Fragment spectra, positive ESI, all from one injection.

spec = Spectrum(spectrum_id="S1", precursor=178.1226, charge_state="1+", mz=[58.0656, 91.0540, 119.0493, 164.9470, 172.9527, 178.1224], rel_int=[0.19, 0.12, 0.47, 0.06, 0.08, 1.00], assignment=["C3H8N+ loss of C8H8O", "C7H7+ loss of C4H9NO", "C8H7O+ loss of C3H9N", "", "", "C11H16NO+ (precursor)"])
Assignment: Ion formula C11H16NO+; adduct and structure open. Confidence 1.00. It comes off at 0.2 min.
Chance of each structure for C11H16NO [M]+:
  0.34 (3-formylphenyl)methyl-trimethylazanium, C[N+](C)(C)Cc1cccc(C=O)c1
  0.27 (2-formylphenyl)methyl-trimethylazanium, C[N+](C)(C)Cc1ccccc1C=O
  0.16 trimethyl(phenacyl)azanium, C[N+](C)(C)CC(=O)c1ccccc1
  0.04 (4-formylphenyl)methyl-trimethylazanium, C[N+](C)(C)Cc1ccc(C=O)cc1
  0.19 not listed

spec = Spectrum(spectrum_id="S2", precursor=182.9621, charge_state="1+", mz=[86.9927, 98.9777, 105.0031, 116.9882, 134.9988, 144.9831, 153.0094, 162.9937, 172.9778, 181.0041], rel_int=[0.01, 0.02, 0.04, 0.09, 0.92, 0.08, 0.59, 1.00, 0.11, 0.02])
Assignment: Unknown. It comes off at 0.2 min.

spec = Spectrum(spectrum_id="S3", precursor=144.1019, charge_state="1+", mz=[81.0700, 84.0808, 84.9597, 109.0648, 122.0192, 126.0372, 126.0913, 127.0753, 130.0166, 144.1019], rel_int=[0.11, 0.03, 0.05, 0.09, 0.03, 0.02, 0.13, 0.04, 0.03, 1.00], assignment=["C6H9+ loss of CH5NO2", "C5H10N+ loss of C2H4O2", "", "C7H9O+ loss of H2O + NH3", "", "", "C7H12NO+ loss of H2O", "C7H11O2+ loss of NH3", "", "C7H14NO2+ (precursor)"])
Assignment: Ion formula C7H14NO2+; adduct and structure open. Confidence 0.97. It comes off at 0.3 min.

spec = Spectrum(spectrum_id="S4", precursor=175.1190, charge_state="1+", mz=[60.0561, 70.0654, 72.0811, 112.0870, 115.0866, 116.0706, 130.0974, 157.1084, 158.0924, 175.1190], rel_int=[0.68, 1.00, 0.06, 0.09, 0.03, 0.69, 0.26, 0.04, 0.23, 0.75], assignment=["", "C4H8N+ loss of C2H7N3O2", "C4H10N+ loss of C2H5N3O2", "C5H10N3+ loss of CH5NO2", "C5H11N2O+ loss of CH4N2O", "C5H10NO2+ loss of CH5N3", "C5H12N3O+ loss of CH3NO", "C6H13N4O+ loss of H2O", "C6H12N3O2+ loss of NH3", "C6H15N4O2+ (precursor)"])
Assignment: Arginine, C6H14N4O2, [M+H]+, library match (level 2). SMILES NC(N)=NCCCC(N)C(=O)O. It comes off at 0.3 min.

spec = Spectrum(spectrum_id="S5", precursor=116.0706, charge_state="1+", mz=[70.0654, 74.9378, 79.0062, 84.9597, 92.9482, 97.0077, 98.0712, 98.0965, 102.0219, 116.0706], rel_int=[1.00, 0.06, 0.02, 0.03, 0.03, 0.02, 0.02, 0.03, 0.11, 0.24], assignment=["C4H8N+ loss of CH2O2", "", "", "", "", "", "", "", "", "C5H10NO2+ (precursor)"])
Assignment: Ion formula C5H10NO2+; adduct and structure open. May be an in-source fragment. Confidence 0.99. It comes off at 0.3 min.

spec = Spectrum(spectrum_id="S6", precursor=202.1801, charge_state="1+", mz=[62.0604, 84.0807, 85.0650, 102.0914, 123.1168, 146.1178, 178.9695, 179.9911, 191.9893, 202.1801], rel_int=[0.17, 0.02, 0.03, 0.54, 0.03, 0.02, 0.02, 0.02, 0.02, 1.00], assignment=["C2H8NO+ loss of C9H16O", "C5H10N+ tetrahydropyridinium (piperidine type)", "C5H9O+ loss of C6H15NO", "C5H12NO+ loss of C6H12O", "C9H15+ loss of C2H9NO2", "C7H16NO2+ loss of C4H8", "", "", "", "C11H24NO2+ (precursor)"])
Assignment: Level 2: 4-Hydroxy-1-(2-hydroxyethyl)-2,2,6,6-tetramethylpiperidine | C11H23NO2 | [M+H]+ | CC1(C)CC(O)CC(C)(C)N1CCO. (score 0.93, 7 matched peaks). It comes off at 0.3 min.

spec = Spectrum(spectrum_id="S7", precursor=132.1020, charge_state="1+", mz=[55.0548, 60.0813, 72.9374, 73.0651, 86.0965, 90.0914, 90.9477, 100.0243, 113.9637, 122.0193], rel_int=[0.38, 1.00, 0.30, 0.71, 0.89, 0.22, 0.18, 0.16, 0.18, 0.27], assignment=["C4H7+ loss of C2H7NO2", "C3H10N+ loss of C3H4O2", "", "C4H9O+ loss of C2H5NO", "C5H12N+ loss of CH2O2", "C4H12NO+ loss of C2H2O", "", "", "", ""])
Assignment: Ion formula C6H14NO2+; adduct and structure open. May be an in-source fragment. Confidence 0.99. It comes off at 0.4 min.

spec = Spectrum(spectrum_id="S8", precursor=260.1970, charge_state="1+", mz=[84.0809, 86.0965, 129.1024, 130.0144, 130.0860, 147.1129, 213.0726, 237.0699, 243.1696, 260.1971], rel_int=[1.00, 0.09, 0.25, 0.04, 0.06, 0.14, 0.04, 0.04, 0.11, 0.24], assignment=["C5H10N+ loss of C7H16N2O3", "C5H12N+ loss of C7H14N2O3", "C6H13N2O+ loss of C6H13NO2", "", "C6H12NO2+ loss of C6H14N2O", "C6H15N2O2+ loss of C6H11NO", "", "", "C12H23N2O3+ loss of NH3", "C12H26N3O3+ (precursor)"])
Assignment: C12H25N3O3, seen as [M+H]+. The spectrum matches H-Lys-Leu-OH, O=C(O)C(CC(C)C)NC(=O)C(N)CCCCN (MSI level 2). A positional isomer or stereoisomer could give the same spectrum. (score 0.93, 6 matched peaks). It comes off at 0.4 min.

spec = Spectrum(spectrum_id="S9", precursor=121.0649, charge_state="1+", mz=[53.0391, 70.0654, 84.9599, 91.0543, 93.0699, 95.0492, 97.0076, 103.0542, 105.0448, 121.0648], rel_int=[0.02, 0.06, 0.04, 0.25, 0.44, 0.16, 0.05, 0.39, 0.03, 1.00], assignment=["C4H5+ loss of C4H4O", "", "", "C7H7+ loss of CH2O", "C7H9+ loss of CO", "C6H7O+ loss of C2H2", "", "C8H7+ loss of H2O", "", "C8H9O+ (precursor)"])
Assignment: Formula only (level 4): ion C8H9O+; adduct uncertain. It comes off at 0.4 min.

spec = Spectrum(spectrum_id="S10", precursor=138.1278, charge_state="1+", mz=[55.9349, 79.0544, 82.0653, 93.0699, 96.0808, 113.9636, 121.0649, 121.1012, 128.9509, 138.1277], rel_int=[0.03, 0.01, 0.02, 0.05, 0.02, 0.01, 0.04, 0.30, 0.05, 1.00], assignment=["", "", "C5H8N+ loss of C4H8", "C7H9+ loss of C2H7N", "C6H10N+ loss of C3H6", "", "", "C9H13+ loss of NH3", "", "C9H16N+ (precursor)"])
Assignment: Ion formula C9H16N+; adduct and structure open. Confidence 0.99. It comes off at 0.5 min.

spec = Spectrum(spectrum_id="S11", precursor=166.0863, charge_state="1+", mz=[103.0541, 107.0493, 120.0808, 121.0653, 131.0488, 142.9669, 143.0025, 148.1121, 149.0601, 166.0864], rel_int=[0.04, 0.02, 1.00, 0.01, 0.03, 0.03, 0.01, 0.01, 0.01, 0.07], assignment=["C8H7+ loss of CH5NO2", "", "C8H10N+ loss of CH2O2", "", "", "", "", "", "", "C9H12NO2+ (precursor)"])
Assignment: Ion formula C9H12NO2+; adduct and structure open. Confidence 1.00. It comes off at 0.5 min.

spec = Spectrum(spectrum_id="S12", precursor=251.1393, charge_state="1+", mz=[72.0811, 89.1074, 115.0866, 135.0441, 145.0284, 163.0390, 234.1124, 251.1388], rel_int=[0.25, 0.23, 0.02, 0.03, 0.04, 1.00, 0.17, 0.18], assignment=["C4H10N+ loss of C9H9NO3", "C4H13N2+ loss of C9H6O3", "C5H11N2O+ loss of C8H8O2", "C8H7O2+ loss of C5H12N2O", "", "C9H7O3+ loss of C4H12N2", "C13H16NO3+ loss of NH3", "C13H19N2O3+ (precursor)"])
Assignment: Tentative: Caffeoyl putrescin (C13H18N2O3, [M+H]+), NCCCCNC(=O)C=Cc1ccc(O)c(O)c1, or a close isomer. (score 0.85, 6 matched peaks). It comes off at 0.5 min.

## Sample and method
Source given for the study: environmental samples
Acquired on: Q Exactive
Study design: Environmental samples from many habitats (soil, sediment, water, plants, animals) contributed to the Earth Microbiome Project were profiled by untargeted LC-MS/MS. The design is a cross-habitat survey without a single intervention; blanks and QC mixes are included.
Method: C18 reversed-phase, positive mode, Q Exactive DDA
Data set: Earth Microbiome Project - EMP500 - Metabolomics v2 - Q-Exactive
